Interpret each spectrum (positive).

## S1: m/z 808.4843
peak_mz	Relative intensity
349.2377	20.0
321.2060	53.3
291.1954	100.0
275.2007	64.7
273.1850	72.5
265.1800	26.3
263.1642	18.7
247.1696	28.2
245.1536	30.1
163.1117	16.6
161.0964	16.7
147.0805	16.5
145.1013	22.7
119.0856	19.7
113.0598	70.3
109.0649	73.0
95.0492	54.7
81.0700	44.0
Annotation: C43H70NO13+; most likely C43H66O13 as [M+NH4]+. No structure assigned. Class: Fatty Acyls. (p = 0.91). It comes off at 10.5 min.
Assigned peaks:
m/z 81.0700 C6H9+
m/z 95.0492 C6H7O+
m/z 109.0649 C7H9O+
m/z 113.0598 C6H9O2+
m/z 119.0856 C9H11+
m/z 145.1013 C11H13+
m/z 147.0805 C10H11O+
m/z 161.0964 C11H13O+
m/z 163.1117 C11H15O+
m/z 245.1536 C16H21O2+
m/z 247.1696 C16H23O2+
m/z 263.1642 C16H23O3+
m/z 265.1800 C16H25O3+
m/z 273.1850 C18H25O2+
m/z 275.2007 C18H27O2+
m/z 291.1954 C18H27O3+
m/z 321.2060 C19H29O4+
m/z 349.2377 C21H33O4+

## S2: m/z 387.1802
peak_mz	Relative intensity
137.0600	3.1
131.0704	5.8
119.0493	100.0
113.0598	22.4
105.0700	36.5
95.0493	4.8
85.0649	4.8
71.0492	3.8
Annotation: The ion is C22H27O6+. Class: Benzene and substituted derivatives. (p = 0.99). It comes off at 9.9 min.
Assigned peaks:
m/z 85.0649 C5H9O+
m/z 95.0493 C6H7O+
m/z 105.0700 C8H9+
m/z 113.0598 C6H9O2+
m/z 119.0493 C8H7O+
m/z 131.0704 C6H11O3+

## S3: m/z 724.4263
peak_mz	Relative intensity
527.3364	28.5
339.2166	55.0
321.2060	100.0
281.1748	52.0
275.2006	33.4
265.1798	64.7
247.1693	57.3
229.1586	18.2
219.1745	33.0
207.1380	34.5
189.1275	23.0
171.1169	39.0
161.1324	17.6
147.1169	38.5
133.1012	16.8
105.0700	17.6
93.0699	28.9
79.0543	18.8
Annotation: C38H62NO12+; most likely C38H58O12 as [M+NH4]+. No structure assigned. (p = 0.94). It comes off at 10.4 min.
Assigned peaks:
m/z 79.0543 C6H7+
m/z 93.0699 C7H9+
m/z 105.0700 C8H9+
m/z 133.1012 C10H13+
m/z 147.1169 C11H15+
m/z 161.1324 C12H17+
m/z 171.1169 C13H15+
m/z 189.1275 C13H17O+
m/z 207.1380 C13H19O2+
m/z 219.1745 C15H23O+
m/z 229.1586 C16H21O+
m/z 247.1693 C16H23O2+
m/z 265.1798 C16H25O3+
m/z 275.2006 C18H27O2+
m/z 281.1748 C16H25O4+
m/z 321.2060 C19H29O4+
m/z 339.2166 C19H31O5+
m/z 527.3364 C32H47O6+

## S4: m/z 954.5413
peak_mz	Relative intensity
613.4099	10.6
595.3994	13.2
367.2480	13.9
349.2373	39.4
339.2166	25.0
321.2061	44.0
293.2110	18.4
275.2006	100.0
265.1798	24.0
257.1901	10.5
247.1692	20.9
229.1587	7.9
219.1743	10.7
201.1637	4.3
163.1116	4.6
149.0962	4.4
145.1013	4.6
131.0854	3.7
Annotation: C49H80NO17+; most likely C49H76O17 as [M+NH4]+. No structure assigned. (p = 0.99). It comes off at 10.4 min.
Assigned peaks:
m/z 145.1013 C11H13+
m/z 149.0962 C10H13O+
m/z 163.1116 C11H15O+
m/z 201.1637 C15H21+
m/z 219.1743 C15H23O+
m/z 229.1587 C16H21O+
m/z 247.1692 C16H23O2+
m/z 257.1901 C18H25O+
m/z 265.1798 C16H25O3+
m/z 275.2006 C18H27O2+
m/z 293.2110 C18H29O3+
m/z 321.2061 C19H29O4+
m/z 339.2166 C19H31O5+
m/z 349.2373 C21H33O4+
m/z 367.2480 C21H35O5+
m/z 595.3994 C37H55O6+
m/z 613.4099 C37H57O7+
Chance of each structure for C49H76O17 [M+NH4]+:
arabidopside C, CCC=CCC1C(=O)C=CC1CCCCCCCC(=O)OCC(COC1OC(COC2OC(CO)C(O)C(O)C2O)C(O)C(O)C1O)OC(=O)CCCCCC1C=CC(=O)C1CC=CCC (0.43)
CCC=CCC1C(=O)C=CC1CCCCCCCC(=O)OC(COC(=O)CCCCCC1C=CC(=O)C1CC=CCC)COC1OC(COC2OC(CO)C(O)C(O)C2O)C(O)C(O)C1O (0.13)
none of these (0.44)

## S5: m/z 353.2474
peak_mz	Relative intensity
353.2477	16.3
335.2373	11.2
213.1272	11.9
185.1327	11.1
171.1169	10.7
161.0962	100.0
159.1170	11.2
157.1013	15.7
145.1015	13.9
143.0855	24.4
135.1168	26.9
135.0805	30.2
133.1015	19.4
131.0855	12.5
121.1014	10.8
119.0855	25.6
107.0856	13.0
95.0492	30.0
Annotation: The ion is C24H33O2+. (p = 1.00). It comes off at 9.7 min.
Assigned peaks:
m/z 95.0492 C6H7O+
m/z 107.0856 C8H11+
m/z 119.0855 C9H11+
m/z 121.1014 C9H13+
m/z 131.0855 C10H11+
m/z 133.1015 C10H13+
m/z 135.0805 C9H11O+
m/z 135.1168 C10H15+
m/z 143.0855 C11H11+
m/z 145.1015 C11H13+
m/z 157.1013 C12H13+
m/z 159.1170 C12H15+
m/z 161.0962 C11H13O+
m/z 171.1169 C13H15+
m/z 185.1327 C14H17+
m/z 213.1272 C15H17O+
m/z 335.2373 C24H31O+ (loss of H2O)
m/z 353.2477 C24H33O2+ (precursor)

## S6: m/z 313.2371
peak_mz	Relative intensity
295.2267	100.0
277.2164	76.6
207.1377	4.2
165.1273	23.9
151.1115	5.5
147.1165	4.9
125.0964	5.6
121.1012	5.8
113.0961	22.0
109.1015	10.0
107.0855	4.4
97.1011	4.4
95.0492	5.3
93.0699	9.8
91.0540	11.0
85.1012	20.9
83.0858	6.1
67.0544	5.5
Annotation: C18H33O4+; most likely C18H32O4 as [M+H]+. No structure assigned. (p = 0.89). It comes off at 10.2 min.
Assigned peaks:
m/z 67.0544 C5H7+
m/z 83.0858 C6H11+
m/z 85.1012 C6H13+
m/z 91.0540 C7H7+
m/z 93.0699 C7H9+
m/z 95.0492 C6H7O+
m/z 97.1011 C7H13+
m/z 107.0855 C8H11+
m/z 109.1015 C8H13+
m/z 113.0961 C7H13O+
m/z 121.1012 C9H13+
m/z 125.0964 C8H13O+
m/z 147.1165 C11H15+
m/z 151.1115 C10H15O+
m/z 165.1273 C11H17O+
m/z 277.2164 C18H29O2+ (loss of 2 H2O)
m/z 295.2267 C18H31O3+ (loss of H2O)

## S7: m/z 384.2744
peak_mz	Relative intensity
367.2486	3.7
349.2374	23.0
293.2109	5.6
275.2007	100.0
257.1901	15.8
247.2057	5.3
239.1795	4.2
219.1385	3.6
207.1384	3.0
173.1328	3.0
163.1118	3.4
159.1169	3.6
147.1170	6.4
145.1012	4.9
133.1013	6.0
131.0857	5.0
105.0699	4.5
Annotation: The ion is C21H38NO5+. Class: Fatty Acyls. (p = 1.00). It comes off at 9.8 min.
Assigned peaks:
m/z 105.0699 C8H9+
m/z 131.0857 C10H11+
m/z 133.1013 C10H13+
m/z 145.1012 C11H13+
m/z 147.1170 C11H15+
m/z 239.1795 C18H23+
m/z 247.2057 C17H27O+
m/z 257.1901 C18H25O+
m/z 275.2007 C18H27O2+
m/z 293.2109 C18H29O3+ (loss of C3H9NO2)
m/z 349.2374 C21H33O4+ (loss of H2O + NH3)

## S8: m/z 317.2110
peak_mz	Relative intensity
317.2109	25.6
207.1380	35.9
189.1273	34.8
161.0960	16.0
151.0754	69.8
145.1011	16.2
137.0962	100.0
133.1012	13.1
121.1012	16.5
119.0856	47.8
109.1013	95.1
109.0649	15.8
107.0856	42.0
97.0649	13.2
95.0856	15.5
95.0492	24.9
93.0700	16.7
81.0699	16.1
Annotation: C20H29O3+; most likely C20H28O3 as [M+H]+. No structure assigned. (p = 0.80). It comes off at 9.6 min.
Assigned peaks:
m/z 81.0699 C6H9+
m/z 93.0700 C7H9+
m/z 95.0492 C6H7O+
m/z 95.0856 C7H11+
m/z 97.0649 C6H9O+
m/z 107.0856 C8H11+
m/z 109.0649 C7H9O+
m/z 109.1013 C8H13+
m/z 119.0856 C9H11+
m/z 121.1012 C9H13+
m/z 133.1012 C10H13+
m/z 137.0962 C9H13O+
m/z 145.1011 C11H13+
m/z 151.0754 C9H11O2+
m/z 161.0960 C11H13O+
m/z 189.1273 C13H17O+
m/z 207.1380 C13H19O2+
m/z 317.2109 C20H29O3+ (precursor)
Chance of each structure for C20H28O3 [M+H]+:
hydroxyretinoate, CC(C=CC1=C(C)C(O)CCC1(C)C)=CC=CC(C)=CC(=O)O (0.18)
CC(C=CC1=C(C)C(=O)C(O)CC1(C)C)=CC=CC(C)=CCO (0.07)
CC(C=CC=C(C)C=CC(=O)C1(C)CC(O)CC1(C)C)=CC=O (0.05)
CC(C=CC=C(C)C=CC12OC1(C)CC(O)CC2(C)C)=CC=O (in silico) (0.03)
none of these (0.67)

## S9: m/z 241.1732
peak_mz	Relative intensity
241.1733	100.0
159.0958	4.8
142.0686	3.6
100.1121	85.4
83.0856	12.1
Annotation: Level 2: N,N'-Dicyclohexylthiourea | C13H24N2S | [M+H]+ | C1CCC(NC(=S)NC2CCCCC2)CC1. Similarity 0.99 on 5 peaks. It comes off at 10.3 min.
Assigned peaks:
m/z 83.0856 C6H11+ from *C1CCCCC1
m/z 100.1121 C6H14N+ from *NC1CCCCC1
m/z 142.0686 C7H12NS+ from *C(=S)NC1CCCCC1
m/z 159.0958 C7H15N2S+ from *NC(=S)NC1CCCCC1
m/z 241.1733 C13H25N2S+ (precursor)

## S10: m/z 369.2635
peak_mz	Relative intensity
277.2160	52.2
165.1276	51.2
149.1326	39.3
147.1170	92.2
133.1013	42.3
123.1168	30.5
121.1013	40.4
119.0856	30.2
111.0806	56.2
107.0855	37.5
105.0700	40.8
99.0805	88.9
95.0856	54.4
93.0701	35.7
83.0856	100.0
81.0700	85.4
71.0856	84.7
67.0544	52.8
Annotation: Best ion formula, uncertain: C21H37O5+. (p = 0.80). It comes off at 9.7 min.
Assigned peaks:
m/z 67.0544 C5H7+
m/z 71.0856 C5H11+
m/z 81.0700 C6H9+
m/z 83.0856 C6H11+
m/z 93.0701 C7H9+
m/z 95.0856 C7H11+
m/z 99.0805 C6H11O+
m/z 105.0700 C8H9+
m/z 107.0855 C8H11+
m/z 111.0806 C7H11O+
m/z 119.0856 C9H11+
m/z 121.1013 C9H13+
m/z 123.1168 C9H15+
m/z 133.1013 C10H13+
m/z 147.1170 C11H15+
m/z 149.1326 C11H17+
m/z 165.1276 C11H17O+
m/z 277.2160 C18H29O2+ (loss of C3H8O3)

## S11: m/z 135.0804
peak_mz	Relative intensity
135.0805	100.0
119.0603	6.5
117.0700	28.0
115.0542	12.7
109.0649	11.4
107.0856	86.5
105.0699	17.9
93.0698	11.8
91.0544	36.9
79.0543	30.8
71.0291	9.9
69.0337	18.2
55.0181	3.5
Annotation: The ion is C9H11O+. (p = 1.00). It comes off at 9.7 min.
Assigned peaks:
m/z 55.0181 C3H3O+ (loss of C6H8)
m/z 69.0337 C4H5O+ (loss of C5H6)
m/z 79.0543 C6H7+ (loss of C3H4O)
m/z 91.0544 C7H7+ (loss of C2H4O)
m/z 93.0698 C7H9+ (loss of C2H2O)
m/z 105.0699 C8H9+ (loss of CH2O)
m/z 107.0856 C8H11+ (loss of CO)
m/z 109.0649 C7H9O+ (loss of C2H2)
m/z 117.0700 C9H9+ (loss of H2O)
m/z 135.0805 C9H11O+ (precursor)

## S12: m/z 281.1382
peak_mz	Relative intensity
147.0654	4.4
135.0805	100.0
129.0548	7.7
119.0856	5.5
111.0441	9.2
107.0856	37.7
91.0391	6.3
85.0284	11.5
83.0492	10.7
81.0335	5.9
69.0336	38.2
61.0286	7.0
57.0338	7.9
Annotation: The ion is C15H21O5+. (p = 1.00). It comes off at 10.1 min.
Assigned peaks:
m/z 57.0338 C3H5O+
m/z 61.0286 C2H5O2+
m/z 69.0336 C4H5O+
m/z 81.0335 C5H5O+
m/z 83.0492 C5H7O+
m/z 85.0284 C4H5O2+
m/z 91.0391 C3H7O3+
m/z 107.0856 C8H11+
m/z 111.0441 C6H7O2+
m/z 119.0856 C9H11+
m/z 129.0548 C6H9O3+
m/z 135.0805 C9H11O+
m/z 147.0654 C6H11O4+
Chance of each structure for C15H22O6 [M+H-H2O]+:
Cc1ccc(C2OC(CO)C(O)C(C(O)CO)O2)cc1C (0.27)
Cc1ccc(C2OCC(O)C(C(O)C(O)CO)O2)cc1C (0.09)
Cc1ccc(C2OCC(O)C(C(O)C(O)CO)O2)c(C)c1 (0.07)
none of these (0.57)

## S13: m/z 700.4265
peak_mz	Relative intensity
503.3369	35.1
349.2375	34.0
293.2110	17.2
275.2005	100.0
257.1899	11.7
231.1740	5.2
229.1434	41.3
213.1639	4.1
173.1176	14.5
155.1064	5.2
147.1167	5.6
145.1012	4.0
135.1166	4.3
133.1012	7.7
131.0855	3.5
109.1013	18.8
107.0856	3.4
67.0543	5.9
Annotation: C36H62NO12+; most likely C36H58O12 as [M+NH4]+. No structure assigned. (p = 0.93). It comes off at 10.4 min.
Assigned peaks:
m/z 67.0543 C5H7+
m/z 109.1013 C8H13+
m/z 133.1012 C10H13+
m/z 135.1166 C10H15+
m/z 145.1012 C11H13+
m/z 147.1167 C11H15+
m/z 155.1064 C9H15O2+
m/z 173.1176 C9H17O3+
m/z 213.1639 C16H21+
m/z 229.1434 C12H21O4+
m/z 231.1740 C16H23O+
m/z 257.1899 C18H25O+
m/z 275.2005 C18H27O2+
m/z 293.2110 C18H29O3+
m/z 349.2375 C21H33O4+
m/z 503.3369 C30H47O6+

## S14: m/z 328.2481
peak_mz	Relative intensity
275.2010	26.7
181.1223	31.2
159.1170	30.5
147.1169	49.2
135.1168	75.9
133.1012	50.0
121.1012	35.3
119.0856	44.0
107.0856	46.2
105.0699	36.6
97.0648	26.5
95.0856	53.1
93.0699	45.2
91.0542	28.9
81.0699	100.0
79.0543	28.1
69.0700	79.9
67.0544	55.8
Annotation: The ion is C18H34NO4+. (p = 1.00). It comes off at 9.8 min.
Assigned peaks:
m/z 67.0544 C5H7+
m/z 69.0700 C5H9+
m/z 79.0543 C6H7+
m/z 81.0699 C6H9+
m/z 91.0542 C7H7+
m/z 93.0699 C7H9+
m/z 95.0856 C7H11+
m/z 97.0648 C6H9O+
m/z 105.0699 C8H9+
m/z 107.0856 C8H11+
m/z 119.0856 C9H11+
m/z 121.1012 C9H13+
m/z 133.1012 C10H13+
m/z 135.1168 C10H15+
m/z 147.1169 C11H15+
m/z 159.1170 C12H15+
m/z 181.1223 C11H17O2+
m/z 275.2010 C18H27O2+ (loss of 2 H2O + NH3)

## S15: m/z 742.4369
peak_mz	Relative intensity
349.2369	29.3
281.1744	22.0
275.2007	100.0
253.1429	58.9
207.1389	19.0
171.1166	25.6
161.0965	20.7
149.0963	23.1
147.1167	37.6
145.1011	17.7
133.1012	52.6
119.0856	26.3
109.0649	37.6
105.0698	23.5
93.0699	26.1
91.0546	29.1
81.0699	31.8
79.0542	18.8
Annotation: C38H64NO13+; most likely C38H60O13 as [M+NH4]+. No structure assigned. (p = 0.95). It comes off at 10.3 min.
Assigned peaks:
m/z 79.0542 C6H7+
m/z 81.0699 C6H9+
m/z 91.0546 C7H7+
m/z 93.0699 C7H9+
m/z 105.0698 C8H9+
m/z 109.0649 C7H9O+
m/z 119.0856 C9H11+
m/z 133.1012 C10H13+
m/z 145.1011 C11H13+
m/z 147.1167 C11H15+
m/z 149.0963 C10H13O+
m/z 161.0965 C11H13O+
m/z 171.1166 C13H15+
m/z 207.1389 C13H19O2+
m/z 253.1429 C14H21O4+
m/z 275.2007 C18H27O2+
m/z 281.1744 C16H25O4+
m/z 349.2369 C21H33O4+

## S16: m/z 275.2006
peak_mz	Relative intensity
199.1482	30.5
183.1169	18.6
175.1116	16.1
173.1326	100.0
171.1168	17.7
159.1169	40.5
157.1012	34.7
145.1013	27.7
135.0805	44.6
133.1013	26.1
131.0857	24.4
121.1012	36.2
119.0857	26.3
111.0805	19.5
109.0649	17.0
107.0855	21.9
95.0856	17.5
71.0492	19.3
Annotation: The ion is C18H27O2+. May be an in-source fragment. (p = 1.00). It comes off at 9.9 min.
Assigned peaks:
m/z 71.0492 C4H7O+
m/z 95.0856 C7H11+
m/z 107.0855 C8H11+
m/z 109.0649 C7H9O+
m/z 111.0805 C7H11O+
m/z 119.0857 C9H11+
m/z 121.1012 C9H13+
m/z 131.0857 C10H11+
m/z 133.1013 C10H13+
m/z 135.0805 C9H11O+
m/z 145.1013 C11H13+
m/z 157.1012 C12H13+
m/z 159.1169 C12H15+
m/z 171.1168 C13H15+
m/z 173.1326 C13H17+
m/z 175.1116 C12H15O+
m/z 199.1482 C15H19+ (loss of C3H8O2)

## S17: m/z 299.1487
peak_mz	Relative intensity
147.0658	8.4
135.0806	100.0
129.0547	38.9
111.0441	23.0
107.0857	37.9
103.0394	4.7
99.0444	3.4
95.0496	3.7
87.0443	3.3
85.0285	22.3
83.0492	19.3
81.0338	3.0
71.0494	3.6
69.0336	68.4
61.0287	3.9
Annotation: C15H23O6+; most likely C15H22O6 as [M+H]+. No structure assigned. (p = 0.98). It comes off at 10.1 min.
Assigned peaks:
m/z 69.0336 C4H5O+
m/z 83.0492 C5H7O+
m/z 85.0285 C4H5O2+
m/z 103.0394 C4H7O3+
m/z 107.0857 C8H11+
m/z 111.0441 C6H7O2+
m/z 129.0547 C6H9O3+
m/z 135.0806 C9H11O+
m/z 147.0658 C6H11O4+
Chance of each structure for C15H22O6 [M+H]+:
Cc1ccc(C2OCC(O)C(C(O)C(O)CO)O2)cc1C (0.14)
Cc1ccc(C2OC(CO)C(O)C(C(O)CO)O2)cc1C (0.11)
Cc1ccc(C2OCC(O)C(C(O)C(O)CO)O2)c(C)c1 (0.05)
none of these (0.70)

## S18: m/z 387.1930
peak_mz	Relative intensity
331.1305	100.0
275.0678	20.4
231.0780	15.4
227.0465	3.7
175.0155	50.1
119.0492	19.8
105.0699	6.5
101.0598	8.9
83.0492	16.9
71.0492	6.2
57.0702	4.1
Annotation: The ion is C21H32KO4+. This ion alone may not settle the call. (p = 0.92). It comes off at 9.9 min.
Assigned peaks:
m/z 57.0702 C4H9+
m/z 71.0492 C4H7O+
m/z 83.0492 C5H7O+
m/z 101.0598 C5H9O2+
m/z 105.0699 C8H9+
m/z 119.0492 C8H7O+
m/z 175.0155 C8H8KO2+
m/z 231.0780 C12H16KO2+
m/z 275.0678 C13H16KO4+
m/z 331.1305 C17H24KO4+ (loss of C4H8)

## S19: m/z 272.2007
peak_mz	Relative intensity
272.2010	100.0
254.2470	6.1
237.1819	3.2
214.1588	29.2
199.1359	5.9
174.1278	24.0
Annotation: C18H26NO+; most likely C18H25NO as [M+H]+. No structure assigned. (p = 0.76). It comes off at 10.4 min.
Assigned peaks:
m/z 174.1278 C12H16N+ (loss of C6H10O)
m/z 199.1359 C14H17N+•
m/z 214.1588 C15H20N+ (loss of C3H6O)
m/z 272.2010 C18H26NO+ (precursor)

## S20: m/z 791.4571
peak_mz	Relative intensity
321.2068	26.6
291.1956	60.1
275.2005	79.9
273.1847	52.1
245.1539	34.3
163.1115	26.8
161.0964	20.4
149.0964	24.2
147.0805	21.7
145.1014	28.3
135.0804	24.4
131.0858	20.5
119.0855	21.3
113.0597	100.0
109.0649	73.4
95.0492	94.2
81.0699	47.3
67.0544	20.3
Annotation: The ion is C43H67O13+. This ion alone may not settle the call. (p = 0.92). It comes off at 10.5 min.
Assigned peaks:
m/z 67.0544 C5H7+
m/z 81.0699 C6H9+
m/z 95.0492 C6H7O+
m/z 109.0649 C7H9O+
m/z 113.0597 C6H9O2+
m/z 119.0855 C9H11+
m/z 131.0858 C10H11+
m/z 135.0804 C9H11O+
m/z 145.1014 C11H13+
m/z 147.0805 C10H11O+
m/z 149.0964 C10H13O+
m/z 161.0964 C11H13O+
m/z 163.1115 C11H15O+
m/z 245.1539 C16H21O2+
m/z 273.1847 C18H25O2+
m/z 275.2005 C18H27O2+
m/z 291.1956 C18H27O3+
m/z 321.2068 C19H29O4+

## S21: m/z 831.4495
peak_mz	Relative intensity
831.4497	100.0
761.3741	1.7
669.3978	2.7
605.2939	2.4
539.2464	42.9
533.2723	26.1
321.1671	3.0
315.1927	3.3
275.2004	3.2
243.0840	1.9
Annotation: C43H68NaO14+; most likely C43H68O14 as [M+Na]+. No structure assigned. (p = 0.91). It comes off at 10.3 min.
Assigned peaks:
m/z 243.0840 C9H16NaO6+
m/z 275.2004 C18H27O2+
m/z 315.1927 C18H28NaO3+
m/z 321.1671 C16H26NaO5+
m/z 533.2723 C27H42NaO9+
m/z 539.2464 C25H40NaO11+
m/z 605.2939 C30H46NaO11+
m/z 669.3978 C37H58NaO9+
m/z 761.3741 C38H58NaO14+ (loss of C5H10)
m/z 831.4497 C43H68NaO14+ (precursor)

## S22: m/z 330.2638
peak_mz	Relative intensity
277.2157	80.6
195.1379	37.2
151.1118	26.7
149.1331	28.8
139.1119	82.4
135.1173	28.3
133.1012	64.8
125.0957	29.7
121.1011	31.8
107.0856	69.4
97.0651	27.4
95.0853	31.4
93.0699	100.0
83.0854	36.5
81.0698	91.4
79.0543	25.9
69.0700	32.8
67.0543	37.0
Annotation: C18H36NO4+; most likely C18H32O4 as [M+NH4]+. No structure assigned. (p = 0.94). It comes off at 10.3 min.
Assigned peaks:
m/z 67.0543 C5H7+
m/z 69.0700 C5H9+
m/z 79.0543 C6H7+
m/z 81.0698 C6H9+
m/z 83.0854 C6H11+
m/z 93.0699 C7H9+
m/z 95.0853 C7H11+
m/z 97.0651 C6H9O+
m/z 107.0856 C8H11+
m/z 121.1011 C9H13+
m/z 125.0957 C8H13O+
m/z 133.1012 C10H13+
m/z 135.1173 C10H15+
m/z 139.1119 C9H15O+
m/z 149.1331 C11H17+
m/z 151.1118 C10H15O+
m/z 277.2157 C18H29O2+ (loss of 2 H2O + NH3)

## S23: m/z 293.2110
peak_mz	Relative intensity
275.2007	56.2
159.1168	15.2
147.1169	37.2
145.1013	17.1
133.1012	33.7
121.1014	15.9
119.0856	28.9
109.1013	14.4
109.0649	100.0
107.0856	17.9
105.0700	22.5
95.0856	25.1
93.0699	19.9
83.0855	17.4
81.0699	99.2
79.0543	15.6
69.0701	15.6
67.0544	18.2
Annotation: The ion is C18H29O3+. (p = 1.00). It comes off at 10.2 min.
Assigned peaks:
m/z 67.0544 C5H7+
m/z 69.0701 C5H9+
m/z 79.0543 C6H7+
m/z 81.0699 C6H9+
m/z 83.0855 C6H11+
m/z 93.0699 C7H9+
m/z 95.0856 C7H11+
m/z 105.0700 C8H9+
m/z 107.0856 C8H11+
m/z 109.0649 C7H9O+
m/z 109.1013 C8H13+
m/z 119.0856 C9H11+
m/z 121.1014 C9H13+
m/z 133.1012 C10H13+
m/z 145.1013 C11H13+
m/z 147.1169 C11H15+
m/z 159.1168 C12H15+
m/z 275.2007 C18H27O2+ (loss of H2O)

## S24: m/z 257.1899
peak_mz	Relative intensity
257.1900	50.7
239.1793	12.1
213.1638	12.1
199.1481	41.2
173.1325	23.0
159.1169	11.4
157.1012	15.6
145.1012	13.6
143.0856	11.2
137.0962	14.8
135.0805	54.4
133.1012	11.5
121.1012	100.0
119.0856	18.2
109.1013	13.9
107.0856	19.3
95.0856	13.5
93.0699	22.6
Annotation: The ion is C18H25O+. (p = 1.00). It comes off at 9.6 min.
Assigned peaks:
m/z 93.0699 C7H9+
m/z 95.0856 C7H11+
m/z 107.0856 C8H11+
m/z 109.1013 C8H13+
m/z 119.0856 C9H11+
m/z 121.1012 C9H13+
m/z 133.1012 C10H13+
m/z 135.0805 C9H11O+
m/z 137.0962 C9H13O+
m/z 143.0856 C11H11+
m/z 145.1012 C11H13+
m/z 157.1012 C12H13+
m/z 159.1169 C12H15+ (loss of C6H10O)
m/z 173.1325 C13H17+ (loss of C5H8O)
m/z 199.1481 C15H19+ (loss of C3H6O)
m/z 213.1638 C16H21+ (loss of C2H4O)
m/z 239.1793 C18H23+ (loss of H2O)
m/z 257.1900 C18H25O+ (precursor)

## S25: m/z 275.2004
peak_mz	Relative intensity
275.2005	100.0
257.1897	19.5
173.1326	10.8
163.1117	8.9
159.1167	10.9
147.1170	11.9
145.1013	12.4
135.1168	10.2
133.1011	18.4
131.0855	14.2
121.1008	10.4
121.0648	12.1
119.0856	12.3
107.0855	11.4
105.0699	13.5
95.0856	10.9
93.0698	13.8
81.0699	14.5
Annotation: The ion is C18H27O2+. May be an in-source fragment. (p = 1.00). It comes off at 10.5 min.
Assigned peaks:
m/z 81.0699 C6H9+
m/z 93.0698 C7H9+
m/z 95.0856 C7H11+
m/z 105.0699 C8H9+
m/z 107.0855 C8H11+
m/z 119.0856 C9H11+
m/z 121.0648 C8H9O+
m/z 121.1008 C9H13+
m/z 131.0855 C10H11+
m/z 133.1011 C10H13+
m/z 135.1168 C10H15+
m/z 145.1013 C11H13+
m/z 147.1170 C11H15+
m/z 159.1167 C12H15+
m/z 163.1117 C11H15O+
m/z 173.1326 C13H17+
m/z 257.1897 C18H25O+ (loss of H2O)
m/z 275.2005 C18H27O2+ (precursor)

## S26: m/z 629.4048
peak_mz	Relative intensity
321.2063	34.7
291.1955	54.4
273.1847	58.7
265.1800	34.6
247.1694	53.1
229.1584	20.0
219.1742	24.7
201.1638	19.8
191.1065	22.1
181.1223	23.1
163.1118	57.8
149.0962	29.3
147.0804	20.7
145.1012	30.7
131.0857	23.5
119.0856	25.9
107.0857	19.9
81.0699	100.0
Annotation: The ion is C37H57O8+. (p = 0.94). It comes off at 10.0 min.
Assigned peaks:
m/z 81.0699 C6H9+
m/z 107.0857 C8H11+
m/z 119.0856 C9H11+
m/z 131.0857 C10H11+
m/z 145.1012 C11H13+
m/z 147.0804 C10H11O+
m/z 149.0962 C10H13O+
m/z 163.1118 C11H15O+
m/z 181.1223 C11H17O2+
m/z 191.1065 C12H15O2+
m/z 201.1638 C15H21+
m/z 219.1742 C15H23O+
m/z 229.1584 C16H21O+
m/z 247.1694 C16H23O2+
m/z 265.1800 C16H25O3+
m/z 273.1847 C18H25O2+
m/z 291.1955 C18H27O3+
m/z 321.2063 C19H29O4+

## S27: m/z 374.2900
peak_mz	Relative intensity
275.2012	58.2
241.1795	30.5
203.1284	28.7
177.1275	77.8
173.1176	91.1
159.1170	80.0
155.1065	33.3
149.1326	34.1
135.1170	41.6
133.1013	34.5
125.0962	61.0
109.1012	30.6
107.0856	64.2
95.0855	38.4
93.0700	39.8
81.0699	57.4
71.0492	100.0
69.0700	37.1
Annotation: The ion is C20H40NO5+. (p = 1.00). It comes off at 10.1 min.
Assigned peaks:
m/z 69.0700 C5H9+
m/z 71.0492 C4H7O+
m/z 81.0699 C6H9+
m/z 93.0700 C7H9+
m/z 95.0855 C7H11+
m/z 107.0856 C8H11+
m/z 109.1012 C8H13+
m/z 125.0962 C8H13O+
m/z 133.1013 C10H13+
m/z 135.1170 C10H15+
m/z 149.1326 C11H17+
m/z 155.1065 C9H15O2+
m/z 159.1170 C12H15+
m/z 173.1176 C9H17O3+
m/z 177.1275 C12H17O+
m/z 203.1284 C10H19O4+
m/z 241.1795 C14H25O3+
m/z 275.2012 C18H27O2+ (loss of C2H13NO3)

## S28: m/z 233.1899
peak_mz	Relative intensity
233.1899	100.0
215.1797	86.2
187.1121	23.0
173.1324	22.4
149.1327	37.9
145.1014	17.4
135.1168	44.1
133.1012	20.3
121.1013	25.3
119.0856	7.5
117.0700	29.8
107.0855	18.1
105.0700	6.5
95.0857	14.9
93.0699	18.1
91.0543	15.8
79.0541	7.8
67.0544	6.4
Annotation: The ion is C16H25O+. (p = 1.00). It comes off at 9.7 min.
Assigned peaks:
m/z 67.0544 C5H7+
m/z 79.0541 C6H7+
m/z 91.0543 C7H7+
m/z 93.0699 C7H9+
m/z 95.0857 C7H11+
m/z 105.0700 C8H9+
m/z 107.0855 C8H11+
m/z 117.0700 C9H9+
m/z 119.0856 C9H11+
m/z 121.1013 C9H13+
m/z 133.1012 C10H13+
m/z 135.1168 C10H15+ (loss of C6H10O)
m/z 145.1014 C11H13+ (loss of C5H12O)
m/z 149.1327 C11H17+ (loss of C5H8O)
m/z 173.1324 C13H17+ (loss of C3H8O)
m/z 215.1797 C16H23+ (loss of H2O)
m/z 233.1899 C16H25O+ (precursor)

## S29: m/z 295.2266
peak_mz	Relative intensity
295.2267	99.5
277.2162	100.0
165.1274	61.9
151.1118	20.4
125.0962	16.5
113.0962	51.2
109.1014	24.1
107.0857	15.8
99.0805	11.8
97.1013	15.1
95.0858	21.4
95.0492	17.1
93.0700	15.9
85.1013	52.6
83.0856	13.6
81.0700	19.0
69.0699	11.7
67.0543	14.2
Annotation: The ion is C18H31O3+. (p = 1.00). It comes off at 10.2 min.
Assigned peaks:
m/z 67.0543 C5H7+
m/z 69.0699 C5H9+
m/z 81.0700 C6H9+
m/z 83.0856 C6H11+
m/z 85.1013 C6H13+
m/z 93.0700 C7H9+
m/z 95.0492 C6H7O+
m/z 95.0858 C7H11+
m/z 97.1013 C7H13+
m/z 99.0805 C6H11O+
m/z 107.0857 C8H11+
m/z 109.1014 C8H13+
m/z 113.0962 C7H13O+
m/z 125.0962 C8H13O+
m/z 151.1118 C10H15O+
m/z 165.1274 C11H17O+
m/z 277.2162 C18H29O2+ (loss of H2O)
m/z 295.2267 C18H31O3+ (precursor)

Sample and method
Source: Arabidopsis thaliana
Mass spectrometer: Q Exactive
Run details: genotype: tt4-2 mutant expressing kava CHS
Dataset: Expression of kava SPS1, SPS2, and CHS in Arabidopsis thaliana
Tags: kava, Piper methysticum
Repository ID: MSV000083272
